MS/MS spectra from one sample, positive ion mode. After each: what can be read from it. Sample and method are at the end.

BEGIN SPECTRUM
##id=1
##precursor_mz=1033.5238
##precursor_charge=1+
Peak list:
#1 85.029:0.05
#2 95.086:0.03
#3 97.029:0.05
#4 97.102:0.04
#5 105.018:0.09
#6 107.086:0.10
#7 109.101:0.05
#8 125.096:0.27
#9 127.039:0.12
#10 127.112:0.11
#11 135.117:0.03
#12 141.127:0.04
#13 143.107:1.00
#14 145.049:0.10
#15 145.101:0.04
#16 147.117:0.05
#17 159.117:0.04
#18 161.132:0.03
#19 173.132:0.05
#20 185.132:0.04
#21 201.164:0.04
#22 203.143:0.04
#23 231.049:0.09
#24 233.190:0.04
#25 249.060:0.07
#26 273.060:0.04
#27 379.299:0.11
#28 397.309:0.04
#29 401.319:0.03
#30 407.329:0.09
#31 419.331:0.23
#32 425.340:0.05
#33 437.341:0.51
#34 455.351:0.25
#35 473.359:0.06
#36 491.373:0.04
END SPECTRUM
Composition C50H81O22+; not identified further. Confidence 1.00. Elutes at 373 s.
Assigned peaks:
  85.029 = C4H5O2+
  97.029 = C5H5O2+
  97.102 = C7H13+
  105.018 = C3H5O4+
  107.086 = C8H11+
  109.101 = C8H13+
  125.096 = C8H13O+
  127.112 = C8H15O+
  141.127 = C9H17O+
  143.107 = C8H15O2+
  185.132 = C14H17+
  231.049 = C9H11O7+
  233.190 = C16H25O+
  273.060 = C11H13O8+
  379.299 = C27H39O+
  419.331 = C30H43O+
  437.341 = C30H45O2+
  455.351 = C30H47O3+

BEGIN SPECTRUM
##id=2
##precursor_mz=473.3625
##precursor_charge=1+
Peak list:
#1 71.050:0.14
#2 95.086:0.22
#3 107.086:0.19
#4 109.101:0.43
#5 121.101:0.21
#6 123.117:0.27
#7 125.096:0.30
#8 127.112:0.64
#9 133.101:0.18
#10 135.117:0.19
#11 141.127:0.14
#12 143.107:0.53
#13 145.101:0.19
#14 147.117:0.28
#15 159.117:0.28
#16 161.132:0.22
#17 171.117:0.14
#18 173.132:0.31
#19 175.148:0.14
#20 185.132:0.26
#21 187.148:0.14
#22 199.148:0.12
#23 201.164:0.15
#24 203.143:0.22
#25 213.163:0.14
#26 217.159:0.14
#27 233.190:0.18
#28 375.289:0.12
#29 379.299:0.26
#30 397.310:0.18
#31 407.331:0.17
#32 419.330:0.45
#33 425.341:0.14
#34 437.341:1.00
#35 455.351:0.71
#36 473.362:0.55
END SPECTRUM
Composition C30H49O4+; not identified further. Confidence 1.00. Elutes at 374 s.
Assigned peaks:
  71.050 = C4H7O+
  95.086 = C7H11+
  107.086 = C8H11+
  109.101 = C8H13+
  123.117 = C9H15+
  125.096 = C8H13O+
  127.112 = C8H15O+
  141.127 = C9H17O+
  143.107 = C8H15O2+
  171.117 = C13H15+
  185.132 = C14H17+
  199.148 = C15H19+
  203.143 = C14H19O+
  213.163 = C16H21+
  217.159 = C15H21O+
  233.190 = C16H25O+
  375.289 = C24H39O3+ (loss of C6H10O)
  379.299 = C27H39O+ (loss of C3H10O3)
  397.310 = C27H41O2+ (loss of C3H8O2)
  407.331 = C29H43O+ (loss of CH6O3)
  419.330 = C30H43O+ (loss of 3 H2O)
  425.341 = C29H45O2+ (loss of CH4O2)
  437.341 = C30H45O2+ (loss of 2 H2O)
  455.351 = C30H47O3+ (loss of H2O)
  473.362 = C30H49O4+ precursor

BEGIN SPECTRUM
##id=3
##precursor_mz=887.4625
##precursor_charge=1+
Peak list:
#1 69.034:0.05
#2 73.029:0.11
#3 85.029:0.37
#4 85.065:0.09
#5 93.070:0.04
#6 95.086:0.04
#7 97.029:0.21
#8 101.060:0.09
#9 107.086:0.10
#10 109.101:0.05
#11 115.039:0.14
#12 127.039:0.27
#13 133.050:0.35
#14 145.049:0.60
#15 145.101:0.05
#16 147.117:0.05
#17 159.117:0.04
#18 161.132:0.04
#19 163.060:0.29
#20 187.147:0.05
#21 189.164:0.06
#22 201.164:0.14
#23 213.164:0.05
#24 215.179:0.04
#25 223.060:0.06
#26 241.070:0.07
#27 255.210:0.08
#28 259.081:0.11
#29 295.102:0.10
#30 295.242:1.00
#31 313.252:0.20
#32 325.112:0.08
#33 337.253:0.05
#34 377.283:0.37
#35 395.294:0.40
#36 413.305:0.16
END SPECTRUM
Composition C44H71O18+; not identified further. Class: Steroids and steroid derivatives. Confidence 1.00. Elutes at 371 s.
Assigned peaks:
  69.034 = C4H5O+
  73.029 = C3H5O2+
  85.029 = C4H5O2+
  85.065 = C5H9O+
  93.070 = C7H9+
  95.086 = C7H11+
  97.029 = C5H5O2+
  101.060 = C5H9O2+
  107.086 = C8H11+
  109.101 = C8H13+
  115.039 = C5H7O3+
  133.050 = C5H9O4+
  163.060 = C6H11O5+
  189.164 = C14H21+
  213.164 = C16H21+
  215.179 = C16H23+
  223.060 = C11H11O5+
  241.070 = C11H13O6+
  255.210 = C19H27+
  259.081 = C11H15O7+
  295.102 = C11H19O9+
  295.242 = C22H31+
  313.252 = C22H33O+
  325.112 = C12H21O10+
  337.253 = C24H33O+
  377.283 = C27H37O+
  395.294 = C27H39O2+
  413.305 = C27H41O3+

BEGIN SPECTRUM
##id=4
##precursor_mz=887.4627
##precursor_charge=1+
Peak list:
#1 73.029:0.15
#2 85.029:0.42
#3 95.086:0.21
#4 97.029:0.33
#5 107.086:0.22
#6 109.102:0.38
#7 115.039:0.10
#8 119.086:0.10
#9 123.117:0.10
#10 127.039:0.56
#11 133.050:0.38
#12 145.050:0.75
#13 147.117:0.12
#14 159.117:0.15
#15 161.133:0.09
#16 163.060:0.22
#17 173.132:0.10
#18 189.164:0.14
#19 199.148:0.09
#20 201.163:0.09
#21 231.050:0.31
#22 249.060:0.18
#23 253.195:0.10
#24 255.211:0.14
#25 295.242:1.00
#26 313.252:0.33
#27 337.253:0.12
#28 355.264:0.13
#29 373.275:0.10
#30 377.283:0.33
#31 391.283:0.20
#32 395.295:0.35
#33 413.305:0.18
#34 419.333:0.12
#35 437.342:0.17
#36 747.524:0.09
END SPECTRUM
Composition C44H71O18+; not identified further. Class: Steroids and steroid derivatives. Confidence 1.00. Elutes at 373 s.
Assigned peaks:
  73.029 = C3H5O2+
  85.029 = C4H5O2+
  95.086 = C7H11+
  97.029 = C5H5O2+
  107.086 = C8H11+
  109.102 = C8H13+
  115.039 = C5H7O3+
  119.086 = C9H11+
  123.117 = C9H15+
  133.050 = C5H9O4+
  163.060 = C6H11O5+
  189.164 = C14H21+
  199.148 = C15H19+
  231.050 = C9H11O7+
  249.060 = C9H13O8+
  253.195 = C19H25+
  255.211 = C19H27+
  295.242 = C22H31+
  313.252 = C22H33O+
  337.253 = C24H33O+
  355.264 = C24H35O2+
  373.275 = C24H37O3+
  377.283 = C27H37O+
  391.283 = C24H39O4+
  395.295 = C27H39O2+
  413.305 = C27H41O3+
  437.342 = C30H45O2+

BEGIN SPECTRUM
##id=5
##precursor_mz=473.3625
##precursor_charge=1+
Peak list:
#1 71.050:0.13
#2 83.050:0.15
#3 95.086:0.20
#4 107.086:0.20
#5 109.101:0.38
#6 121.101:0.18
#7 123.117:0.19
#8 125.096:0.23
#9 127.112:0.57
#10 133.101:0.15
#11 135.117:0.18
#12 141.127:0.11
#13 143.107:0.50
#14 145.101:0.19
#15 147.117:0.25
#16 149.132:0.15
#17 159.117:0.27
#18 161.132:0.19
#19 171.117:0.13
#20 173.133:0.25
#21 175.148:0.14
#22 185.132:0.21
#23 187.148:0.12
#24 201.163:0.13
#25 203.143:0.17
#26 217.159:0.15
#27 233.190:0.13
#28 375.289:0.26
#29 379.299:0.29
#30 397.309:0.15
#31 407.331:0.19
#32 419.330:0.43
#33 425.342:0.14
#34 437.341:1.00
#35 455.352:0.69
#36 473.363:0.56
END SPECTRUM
Composition C30H49O4+; not identified further. Confidence 1.00. Elutes at 375 s.
Assigned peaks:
  71.050 = C4H7O+
  83.050 = C5H7O+
  95.086 = C7H11+
  107.086 = C8H11+
  109.101 = C8H13+
  123.117 = C9H15+
  125.096 = C8H13O+
  127.112 = C8H15O+
  141.127 = C9H17O+
  143.107 = C8H15O2+
  149.132 = C11H17+
  171.117 = C13H15+
  185.132 = C14H17+
  203.143 = C14H19O+
  217.159 = C15H21O+
  233.190 = C16H25O+
  375.289 = C24H39O3+ (loss of C6H10O)
  379.299 = C27H39O+ (loss of C3H10O3)
  397.309 = C27H41O2+ (loss of C3H8O2)
  407.331 = C29H43O+ (loss of CH6O3)
  419.330 = C30H43O+ (loss of 3 H2O)
  425.342 = C29H45O2+ (loss of CH4O2)
  437.341 = C30H45O2+ (loss of 2 H2O)
  455.352 = C30H47O3+ (loss of H2O)
  473.363 = C30H49O4+ precursor

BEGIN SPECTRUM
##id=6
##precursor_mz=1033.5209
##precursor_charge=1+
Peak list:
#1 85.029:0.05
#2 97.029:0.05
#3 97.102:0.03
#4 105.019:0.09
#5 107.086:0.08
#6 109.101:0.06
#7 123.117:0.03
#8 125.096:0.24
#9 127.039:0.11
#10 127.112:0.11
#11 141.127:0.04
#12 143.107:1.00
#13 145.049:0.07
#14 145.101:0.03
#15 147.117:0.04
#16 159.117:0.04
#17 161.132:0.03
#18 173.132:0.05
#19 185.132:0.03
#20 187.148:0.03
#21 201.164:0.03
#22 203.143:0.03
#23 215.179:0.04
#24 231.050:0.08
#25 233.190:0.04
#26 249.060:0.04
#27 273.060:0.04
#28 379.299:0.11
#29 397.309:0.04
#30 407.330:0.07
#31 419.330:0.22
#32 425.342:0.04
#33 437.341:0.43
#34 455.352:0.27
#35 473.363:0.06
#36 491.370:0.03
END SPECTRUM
Composition C50H81O22+; not identified further. Confidence 1.00. Elutes at 374 s.
Assigned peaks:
  85.029 = C4H5O2+
  97.029 = C5H5O2+
  105.019 = C3H5O4+
  107.086 = C8H11+
  109.101 = C8H13+
  125.096 = C8H13O+
  127.112 = C8H15O+
  141.127 = C9H17O+
  143.107 = C8H15O2+
  231.050 = C9H11O7+
  379.299 = C27H39O+
  397.309 = C27H41O2+
  407.330 = C29H43O+
  419.330 = C30H43O+
  437.341 = C30H45O2+
  455.352 = C30H47O3+
  473.363 = C30H49O4+

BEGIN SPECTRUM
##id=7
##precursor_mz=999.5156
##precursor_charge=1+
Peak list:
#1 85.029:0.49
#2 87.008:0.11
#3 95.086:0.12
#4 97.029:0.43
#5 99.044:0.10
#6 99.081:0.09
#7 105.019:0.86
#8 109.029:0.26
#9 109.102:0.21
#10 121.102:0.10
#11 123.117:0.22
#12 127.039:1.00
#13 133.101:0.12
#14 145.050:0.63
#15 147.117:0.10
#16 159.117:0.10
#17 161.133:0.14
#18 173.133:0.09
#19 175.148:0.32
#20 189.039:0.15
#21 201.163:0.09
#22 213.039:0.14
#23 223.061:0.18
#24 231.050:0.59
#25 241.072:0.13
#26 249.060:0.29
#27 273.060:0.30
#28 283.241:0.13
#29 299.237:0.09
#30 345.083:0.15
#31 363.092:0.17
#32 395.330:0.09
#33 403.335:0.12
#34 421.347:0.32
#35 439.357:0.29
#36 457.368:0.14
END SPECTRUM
Composition C50H79O20+; not identified further. Confidence 0.98. Elutes at 375 s.
Assigned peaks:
  85.029 = C4H5O2+
  87.008 = C3H3O3+
  95.086 = C7H11+
  97.029 = C5H5O2+
  99.044 = C5H7O2+
  99.081 = C6H11O+
  105.019 = C3H5O4+
  109.029 = C6H5O2+
  109.102 = C8H13+
  123.117 = C9H15+
  189.039 = C7H9O6+
  213.039 = C9H9O6+
  223.061 = C11H11O5+
  231.050 = C9H11O7+
  249.060 = C9H13O8+
  273.060 = C11H13O8+
  283.241 = C21H31+
  299.237 = C21H31O+
  363.092 = C14H19O11+
  395.330 = C28H43O+
  403.335 = C30H43+
  421.347 = C30H45O+
  439.357 = C30H47O2+
  457.368 = C30H49O3+

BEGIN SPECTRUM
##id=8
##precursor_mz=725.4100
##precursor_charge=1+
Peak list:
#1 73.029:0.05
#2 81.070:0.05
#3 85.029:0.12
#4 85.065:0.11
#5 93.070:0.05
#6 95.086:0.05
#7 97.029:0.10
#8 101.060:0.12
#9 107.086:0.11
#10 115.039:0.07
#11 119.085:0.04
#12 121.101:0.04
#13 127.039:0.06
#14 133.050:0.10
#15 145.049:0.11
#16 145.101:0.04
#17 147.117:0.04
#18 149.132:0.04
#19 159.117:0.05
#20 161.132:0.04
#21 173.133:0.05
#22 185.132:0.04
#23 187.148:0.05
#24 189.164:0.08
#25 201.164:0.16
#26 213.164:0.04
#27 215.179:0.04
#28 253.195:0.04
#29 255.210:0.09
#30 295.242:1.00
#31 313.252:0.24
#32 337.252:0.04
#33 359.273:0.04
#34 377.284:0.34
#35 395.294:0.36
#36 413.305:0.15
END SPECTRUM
Composition C38H61O13+; not identified further. Class: Steroids and steroid derivatives. Confidence 0.95. Elutes at 371 s.
Assigned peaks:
  73.029 = C3H5O2+
  81.070 = C6H9+
  85.029 = C4H5O2+
  85.065 = C5H9O+
  93.070 = C7H9+
  95.086 = C7H11+
  97.029 = C5H5O2+
  101.060 = C5H9O2+
  107.086 = C8H11+
  115.039 = C5H7O3+
  133.050 = C5H9O4+
  185.132 = C14H17+
  189.164 = C14H21+
  215.179 = C16H23+
  255.210 = C19H27+
  295.242 = C22H31+
  313.252 = C22H33O+
  377.284 = C27H37O+
  395.294 = C27H39O2+
  413.305 = C27H41O3+

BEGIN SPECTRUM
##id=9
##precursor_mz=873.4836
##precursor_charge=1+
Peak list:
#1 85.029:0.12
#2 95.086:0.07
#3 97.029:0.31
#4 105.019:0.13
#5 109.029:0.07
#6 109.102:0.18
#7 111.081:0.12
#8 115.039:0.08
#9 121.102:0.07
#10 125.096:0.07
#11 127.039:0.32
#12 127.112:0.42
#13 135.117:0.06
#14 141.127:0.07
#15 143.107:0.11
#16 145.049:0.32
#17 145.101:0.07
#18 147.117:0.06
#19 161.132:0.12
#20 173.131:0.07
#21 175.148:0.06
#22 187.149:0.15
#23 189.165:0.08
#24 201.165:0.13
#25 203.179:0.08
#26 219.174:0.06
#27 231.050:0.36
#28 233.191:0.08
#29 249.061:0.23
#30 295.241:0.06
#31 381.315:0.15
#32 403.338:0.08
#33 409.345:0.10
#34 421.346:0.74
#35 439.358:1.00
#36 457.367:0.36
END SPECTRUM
Ion C44H73O17+, likely [M+H]+ of C44H72O17; structure open. Confidence 0.97. Elutes at 378 s.
Assigned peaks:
  85.029 = C4H5O2+
  95.086 = C7H11+
  97.029 = C5H5O2+
  105.019 = C3H5O4+
  109.029 = C6H5O2+
  109.102 = C8H13+
  111.081 = C7H11O+
  115.039 = C5H7O3+
  125.096 = C8H13O+
  127.112 = C8H15O+
  141.127 = C9H17O+
  143.107 = C8H15O2+
  203.179 = C15H23+
  219.174 = C15H23O+
  231.050 = C9H11O7+
  233.191 = C16H25O+
  249.061 = C9H13O8+
  381.315 = C27H41O+
  409.345 = C29H45O+
  421.346 = C30H45O+
  439.358 = C30H47O2+
  457.367 = C30H49O3+

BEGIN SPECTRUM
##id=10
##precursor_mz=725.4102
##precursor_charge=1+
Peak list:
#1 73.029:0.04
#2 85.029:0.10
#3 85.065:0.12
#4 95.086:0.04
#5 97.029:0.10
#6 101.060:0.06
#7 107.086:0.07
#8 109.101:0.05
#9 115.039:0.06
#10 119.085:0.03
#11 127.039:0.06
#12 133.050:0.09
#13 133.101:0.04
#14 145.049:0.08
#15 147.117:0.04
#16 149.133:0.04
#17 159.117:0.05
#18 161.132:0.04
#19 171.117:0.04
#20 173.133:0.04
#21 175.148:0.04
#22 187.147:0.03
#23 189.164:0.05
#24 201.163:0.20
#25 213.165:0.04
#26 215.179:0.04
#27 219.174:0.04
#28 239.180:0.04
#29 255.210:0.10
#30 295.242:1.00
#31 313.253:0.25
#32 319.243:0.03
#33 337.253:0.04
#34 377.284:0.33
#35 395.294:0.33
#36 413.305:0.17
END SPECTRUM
Composition C38H61O13+; not identified further. Confidence 0.95. Elutes at 372 s.
Assigned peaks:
  85.029 = C4H5O2+
  85.065 = C5H9O+
  97.029 = C5H5O2+
  101.060 = C5H9O2+
  107.086 = C8H11+
  109.101 = C8H13+
  115.039 = C5H7O3+
  133.050 = C5H9O4+
  189.164 = C14H21+
  215.179 = C16H23+
  219.174 = C15H23O+
  239.180 = C18H23+
  255.210 = C19H27+
  295.242 = C22H31+
  313.253 = C22H33O+
  337.253 = C24H33O+
  377.284 = C27H37O+
  395.294 = C27H39O2+
  413.305 = C27H41O3+

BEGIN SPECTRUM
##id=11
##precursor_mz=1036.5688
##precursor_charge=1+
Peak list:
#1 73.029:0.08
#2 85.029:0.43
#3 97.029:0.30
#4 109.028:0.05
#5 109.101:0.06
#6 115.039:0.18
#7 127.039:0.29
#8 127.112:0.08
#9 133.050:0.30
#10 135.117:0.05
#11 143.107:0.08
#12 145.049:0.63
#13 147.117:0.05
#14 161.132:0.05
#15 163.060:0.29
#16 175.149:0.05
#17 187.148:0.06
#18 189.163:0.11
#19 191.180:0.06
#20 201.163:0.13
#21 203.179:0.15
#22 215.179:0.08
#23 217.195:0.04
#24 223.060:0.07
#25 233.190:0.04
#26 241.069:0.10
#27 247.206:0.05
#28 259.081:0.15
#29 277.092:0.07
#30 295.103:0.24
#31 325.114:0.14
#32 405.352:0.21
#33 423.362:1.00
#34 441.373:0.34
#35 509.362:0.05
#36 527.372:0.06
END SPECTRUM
Level 3: related to the [M+NH4]+ ion of a known compound, CC1(C)CCC2(COC3OC(CO)C(O)C(O)C3O)C(O)CC3(C)C(=CCC4C5(C)CCC(OC6OC(COC7OC(COC8OCC(O)C(O)C8O)C(O)C(O)C7O)C(O)C(O)C6O)C(C)(C)C5CCC43C)C2C1, with -C3H6O (-58.0419 Da). Formula C50H82O21, [M+NH4]+. The formula is firmer than the structure. Elutes at 373 s.
Assigned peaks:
  85.029 = C4H5O2+
  97.029 = C5H5O2+
  109.101 = C8H13+
  115.039 = C5H7O3+
  133.050 = C5H9O4+
  163.060 = C6H11O5+
  189.163 = C14H21+
  191.180 = C14H23+
  203.179 = C15H23+
  215.179 = C16H23+
  217.195 = C16H25+
  233.190 = C16H25O+
  259.081 = C11H15O7+
  295.103 = C11H19O9+
  325.114 = C12H21O10+
  405.352 = C30H45+
  423.362 = C30H47O+
  441.373 = C30H49O2+

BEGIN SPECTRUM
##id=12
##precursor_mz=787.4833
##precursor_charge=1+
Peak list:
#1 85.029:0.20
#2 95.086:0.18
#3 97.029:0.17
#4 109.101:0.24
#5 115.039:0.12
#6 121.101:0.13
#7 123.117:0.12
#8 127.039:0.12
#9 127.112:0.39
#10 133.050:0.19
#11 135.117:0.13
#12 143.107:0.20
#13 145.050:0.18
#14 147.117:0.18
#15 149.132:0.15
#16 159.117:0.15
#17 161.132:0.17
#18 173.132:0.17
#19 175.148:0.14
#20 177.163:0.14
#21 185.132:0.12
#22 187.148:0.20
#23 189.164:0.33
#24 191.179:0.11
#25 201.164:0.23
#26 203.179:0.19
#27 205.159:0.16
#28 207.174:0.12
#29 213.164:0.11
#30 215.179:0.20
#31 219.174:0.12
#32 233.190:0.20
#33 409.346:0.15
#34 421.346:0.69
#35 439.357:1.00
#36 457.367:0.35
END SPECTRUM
Ion C41H71O14+, likely [M+H]+ of C41H70O14; structure open. Confidence 0.97. Elutes at 375 s.
Assigned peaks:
  85.029 = C4H5O2+
  95.086 = C7H11+
  97.029 = C5H5O2+
  109.101 = C8H13+
  115.039 = C5H7O3+
  123.117 = C9H15+
  127.112 = C8H15O+
  133.050 = C5H9O4+
  143.107 = C8H15O2+
  149.132 = C11H17+
  177.163 = C13H21+
  185.132 = C14H17+
  189.164 = C14H21+
  191.179 = C14H23+
  203.179 = C15H23+
  205.159 = C14H21O+
  207.174 = C14H23O+
  213.164 = C16H21+
  215.179 = C16H23+
  219.174 = C15H23O+
  233.190 = C16H25O+
  409.346 = C29H45O+
  421.346 = C30H45O+
  439.357 = C30H47O2+
  457.367 = C30H49O3+

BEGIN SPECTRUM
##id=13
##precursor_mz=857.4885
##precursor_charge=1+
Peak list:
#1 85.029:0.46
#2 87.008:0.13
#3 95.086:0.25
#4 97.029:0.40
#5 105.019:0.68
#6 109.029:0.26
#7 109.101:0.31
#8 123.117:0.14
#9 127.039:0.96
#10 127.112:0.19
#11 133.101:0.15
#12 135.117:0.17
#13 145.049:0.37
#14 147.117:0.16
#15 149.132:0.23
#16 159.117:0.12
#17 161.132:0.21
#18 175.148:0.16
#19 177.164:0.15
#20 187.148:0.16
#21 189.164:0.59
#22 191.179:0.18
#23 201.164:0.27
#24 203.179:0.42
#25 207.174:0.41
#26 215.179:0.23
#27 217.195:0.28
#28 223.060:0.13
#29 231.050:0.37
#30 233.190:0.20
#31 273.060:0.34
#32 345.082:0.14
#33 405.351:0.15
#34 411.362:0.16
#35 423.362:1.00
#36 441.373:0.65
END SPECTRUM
Composition C44H73O16+; not identified further. Confidence 0.98. Elutes at 377 s.
Assigned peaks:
  85.029 = C4H5O2+
  87.008 = C3H3O3+
  95.086 = C7H11+
  97.029 = C5H5O2+
  105.019 = C3H5O4+
  109.029 = C6H5O2+
  109.101 = C8H13+
  123.117 = C9H15+
  127.112 = C8H15O+
  149.132 = C11H17+
  177.164 = C13H21+
  189.164 = C14H21+
  191.179 = C14H23+
  203.179 = C15H23+
  207.174 = C14H23O+
  215.179 = C16H23+
  217.195 = C16H25+
  223.060 = C11H11O5+
  231.050 = C9H11O7+
  233.190 = C16H25O+
  273.060 = C11H13O8+
  345.082 = C14H17O10+
  405.351 = C30H45+
  411.362 = C29H47O+
  423.362 = C30H47O+
  441.373 = C30H49O2+

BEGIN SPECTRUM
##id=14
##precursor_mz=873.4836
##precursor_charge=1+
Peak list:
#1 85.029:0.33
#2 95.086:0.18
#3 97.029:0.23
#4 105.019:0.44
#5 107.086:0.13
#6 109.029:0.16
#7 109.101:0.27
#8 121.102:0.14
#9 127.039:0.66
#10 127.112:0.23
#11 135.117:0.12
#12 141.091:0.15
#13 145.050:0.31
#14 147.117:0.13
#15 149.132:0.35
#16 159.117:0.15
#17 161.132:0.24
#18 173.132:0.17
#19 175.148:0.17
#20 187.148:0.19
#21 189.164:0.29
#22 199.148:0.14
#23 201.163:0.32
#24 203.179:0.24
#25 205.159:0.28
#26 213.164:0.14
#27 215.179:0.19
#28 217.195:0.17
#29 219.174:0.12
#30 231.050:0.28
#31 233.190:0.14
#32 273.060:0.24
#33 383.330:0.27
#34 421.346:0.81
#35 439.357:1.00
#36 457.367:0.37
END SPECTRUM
Composition C44H73O17+; not identified further. Confidence 0.99. Elutes at 372 s.
Assigned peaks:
  85.029 = C4H5O2+
  95.086 = C7H11+
  97.029 = C5H5O2+
  105.019 = C3H5O4+
  107.086 = C8H11+
  109.029 = C6H5O2+
  109.101 = C8H13+
  127.112 = C8H15O+
  141.091 = C8H13O2+
  149.132 = C11H17+
  189.164 = C14H21+
  199.148 = C15H19+
  203.179 = C15H23+
  205.159 = C14H21O+
  213.164 = C16H21+
  215.179 = C16H23+
  217.195 = C16H25+
  219.174 = C15H23O+
  231.050 = C9H11O7+
  233.190 = C16H25O+
  273.060 = C11H13O8+
  383.330 = C27H43O+
  421.346 = C30H45O+
  439.357 = C30H47O2+
  457.367 = C30H49O3+

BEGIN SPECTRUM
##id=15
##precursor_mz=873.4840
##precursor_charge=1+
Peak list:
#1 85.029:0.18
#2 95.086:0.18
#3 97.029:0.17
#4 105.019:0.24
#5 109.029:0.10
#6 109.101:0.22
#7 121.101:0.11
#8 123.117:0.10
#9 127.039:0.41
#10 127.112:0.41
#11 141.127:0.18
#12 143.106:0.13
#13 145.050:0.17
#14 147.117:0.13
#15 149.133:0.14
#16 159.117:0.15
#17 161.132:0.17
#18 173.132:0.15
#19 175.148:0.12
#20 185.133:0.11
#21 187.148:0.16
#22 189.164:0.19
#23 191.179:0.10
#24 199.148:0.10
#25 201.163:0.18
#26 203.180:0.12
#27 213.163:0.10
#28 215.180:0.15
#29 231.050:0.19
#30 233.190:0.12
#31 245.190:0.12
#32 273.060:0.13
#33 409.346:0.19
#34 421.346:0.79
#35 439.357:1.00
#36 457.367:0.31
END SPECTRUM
Composition C44H73O17+; not identified further. Confidence 0.99. Elutes at 373 s.
Assigned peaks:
  85.029 = C4H5O2+
  95.086 = C7H11+
  97.029 = C5H5O2+
  105.019 = C3H5O4+
  109.029 = C6H5O2+
  109.101 = C8H13+
  123.117 = C9H15+
  127.112 = C8H15O+
  141.127 = C9H17O+
  143.106 = C8H15O2+
  149.133 = C11H17+
  185.133 = C14H17+
  189.164 = C14H21+
  191.179 = C14H23+
  199.148 = C15H19+
  203.180 = C15H23+
  213.163 = C16H21+
  215.180 = C16H23+
  231.050 = C9H11O7+
  233.190 = C16H25O+
  245.190 = C17H25O+
  273.060 = C11H13O8+
  409.346 = C29H45O+
  421.346 = C30H45O+
  439.357 = C30H47O2+
  457.367 = C30H49O3+

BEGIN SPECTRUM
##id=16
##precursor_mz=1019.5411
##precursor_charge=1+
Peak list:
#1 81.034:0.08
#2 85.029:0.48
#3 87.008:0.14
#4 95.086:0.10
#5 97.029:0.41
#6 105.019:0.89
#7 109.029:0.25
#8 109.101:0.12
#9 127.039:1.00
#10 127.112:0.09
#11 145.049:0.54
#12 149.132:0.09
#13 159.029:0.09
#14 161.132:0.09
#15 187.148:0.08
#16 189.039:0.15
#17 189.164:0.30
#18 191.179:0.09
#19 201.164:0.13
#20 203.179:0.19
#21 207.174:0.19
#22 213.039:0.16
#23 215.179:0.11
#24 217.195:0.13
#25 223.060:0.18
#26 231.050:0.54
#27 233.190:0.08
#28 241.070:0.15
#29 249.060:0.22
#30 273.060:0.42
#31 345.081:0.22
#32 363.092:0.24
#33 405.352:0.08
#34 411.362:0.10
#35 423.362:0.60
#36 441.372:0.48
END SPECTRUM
Composition C50H83O21+; not identified further. Confidence 0.99. Elutes at 377 s.
Assigned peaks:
  81.034 = C5H5O+
  85.029 = C4H5O2+
  87.008 = C3H3O3+
  95.086 = C7H11+
  97.029 = C5H5O2+
  105.019 = C3H5O4+
  109.029 = C6H5O2+
  109.101 = C8H13+
  127.112 = C8H15O+
  149.132 = C11H17+
  159.029 = C6H7O5+
  189.039 = C7H9O6+
  189.164 = C14H21+
  191.179 = C14H23+
  203.179 = C15H23+
  207.174 = C14H23O+
  213.039 = C9H9O6+
  215.179 = C16H23+
  217.195 = C16H25+
  223.060 = C11H11O5+
  231.050 = C9H11O7+
  233.190 = C16H25O+
  241.070 = C11H13O6+
  249.060 = C9H13O8+
  273.060 = C11H13O8+
  345.081 = C14H17O10+
  363.092 = C14H19O11+
  405.352 = C30H45+
  411.362 = C29H47O+
  423.362 = C30H47O+
  441.372 = C30H49O2+

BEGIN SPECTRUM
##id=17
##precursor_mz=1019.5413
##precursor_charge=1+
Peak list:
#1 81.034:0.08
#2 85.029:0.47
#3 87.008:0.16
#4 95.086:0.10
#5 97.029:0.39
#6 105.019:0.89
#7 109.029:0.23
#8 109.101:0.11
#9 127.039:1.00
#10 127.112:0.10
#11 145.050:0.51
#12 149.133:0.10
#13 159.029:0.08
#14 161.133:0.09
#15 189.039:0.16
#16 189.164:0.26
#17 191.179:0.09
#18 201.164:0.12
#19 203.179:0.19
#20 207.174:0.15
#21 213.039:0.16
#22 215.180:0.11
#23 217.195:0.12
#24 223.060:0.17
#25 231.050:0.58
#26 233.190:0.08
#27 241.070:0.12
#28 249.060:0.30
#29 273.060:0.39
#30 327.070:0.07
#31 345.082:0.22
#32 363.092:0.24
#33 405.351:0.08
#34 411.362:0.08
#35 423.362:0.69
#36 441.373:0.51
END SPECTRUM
Composition C50H83O21+; not identified further. Class: Steroids and steroid derivatives. Confidence 0.99. Elutes at 378 s.
Assigned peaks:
  81.034 = C5H5O+
  85.029 = C4H5O2+
  87.008 = C3H3O3+
  95.086 = C7H11+
  97.029 = C5H5O2+
  105.019 = C3H5O4+
  109.029 = C6H5O2+
  109.101 = C8H13+
  127.112 = C8H15O+
  149.133 = C11H17+
  159.029 = C6H7O5+
  189.039 = C7H9O6+
  189.164 = C14H21+
  191.179 = C14H23+
  203.179 = C15H23+
  207.174 = C14H23O+
  213.039 = C9H9O6+
  215.180 = C16H23+
  217.195 = C16H25+
  223.060 = C11H11O5+
  231.050 = C9H11O7+
  233.190 = C16H25O+
  241.070 = C11H13O6+
  249.060 = C9H13O8+
  273.060 = C11H13O8+
  327.070 = C14H15O9+
  345.082 = C14H17O10+
  363.092 = C14H19O11+
  405.351 = C30H45+
  411.362 = C29H47O+
  423.362 = C30H47O+
  441.373 = C30H49O2+

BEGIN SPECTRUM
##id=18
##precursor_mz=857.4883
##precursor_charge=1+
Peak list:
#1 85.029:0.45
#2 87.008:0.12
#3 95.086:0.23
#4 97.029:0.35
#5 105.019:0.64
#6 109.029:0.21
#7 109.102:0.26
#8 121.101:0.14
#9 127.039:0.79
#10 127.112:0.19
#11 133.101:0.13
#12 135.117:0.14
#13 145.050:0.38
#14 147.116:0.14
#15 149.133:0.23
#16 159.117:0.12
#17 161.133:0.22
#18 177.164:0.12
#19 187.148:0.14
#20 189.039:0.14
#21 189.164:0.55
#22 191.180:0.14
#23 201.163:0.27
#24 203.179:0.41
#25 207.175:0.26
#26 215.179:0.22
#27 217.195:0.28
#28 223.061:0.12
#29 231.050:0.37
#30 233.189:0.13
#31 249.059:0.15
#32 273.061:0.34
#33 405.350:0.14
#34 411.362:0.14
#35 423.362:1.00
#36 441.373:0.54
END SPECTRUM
Composition C44H73O16+; not identified further. Confidence 0.98. Elutes at 378 s.
Assigned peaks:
  85.029 = C4H5O2+
  87.008 = C3H3O3+
  95.086 = C7H11+
  97.029 = C5H5O2+
  105.019 = C3H5O4+
  109.029 = C6H5O2+
  109.102 = C8H13+
  127.112 = C8H15O+
  149.133 = C11H17+
  177.164 = C13H21+
  189.039 = C7H9O6+
  189.164 = C14H21+
  191.180 = C14H23+
  203.179 = C15H23+
  207.175 = C14H23O+
  215.179 = C16H23+
  217.195 = C16H25+
  223.061 = C11H11O5+
  231.050 = C9H11O7+
  233.189 = C16H25O+
  273.061 = C11H13O8+
  411.362 = C29H47O+
  423.362 = C30H47O+
  441.373 = C30H49O2+

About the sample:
Source: Thalictrum dioicum
Instrument: Orbitrap Fusion
Setting: botanical garden, adult live plants
Material: leaf
Dataset: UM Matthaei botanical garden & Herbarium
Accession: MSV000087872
